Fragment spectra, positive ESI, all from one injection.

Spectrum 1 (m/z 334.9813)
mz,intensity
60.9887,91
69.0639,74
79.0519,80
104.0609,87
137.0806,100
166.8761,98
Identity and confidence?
Not annotated. Observed at 1.1 min. Collision energy 23.

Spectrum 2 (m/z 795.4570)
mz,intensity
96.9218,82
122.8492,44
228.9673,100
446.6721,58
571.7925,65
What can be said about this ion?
Unassigned. Observed at 1.4 min. Collision energy 23.

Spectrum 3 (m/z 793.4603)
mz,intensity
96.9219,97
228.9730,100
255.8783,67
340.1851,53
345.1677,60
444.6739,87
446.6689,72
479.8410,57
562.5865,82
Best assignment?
Unassigned. Observed at 1.5 min. Collision energy 23.

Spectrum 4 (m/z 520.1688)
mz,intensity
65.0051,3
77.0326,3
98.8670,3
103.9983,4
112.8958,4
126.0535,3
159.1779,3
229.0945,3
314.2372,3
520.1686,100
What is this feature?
No confident match or formula. Observed at 1.9 min. Collision energy 23.

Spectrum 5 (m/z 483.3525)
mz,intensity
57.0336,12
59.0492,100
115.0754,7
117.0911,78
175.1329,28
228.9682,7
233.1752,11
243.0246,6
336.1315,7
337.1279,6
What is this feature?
C24H50O9, [M+H]+: PPG (8) or an isomer (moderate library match). CC(O)COC(C)COC(C)COC(C)COC(C)COC(C)COC(C)COC(C)CO. Observed at 2.0 min. Collision energy 23.
Assigned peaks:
57.0336 C3H5O+
59.0492 C3H7O+
115.0754 C6H11O2+
117.0911 C6H13O2+
175.1329 C9H19O3+
233.1752 C12H25O4+

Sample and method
Source: Homo sapiens
Instrument: Thermo Orbitrap Exploris 240
Sample metadata: strain: HFF-hTERT fibroblasts; treatment: mock infection; material: cultured fibroblast cells; time: 72 hours post infection; infection status: Uninfected
Data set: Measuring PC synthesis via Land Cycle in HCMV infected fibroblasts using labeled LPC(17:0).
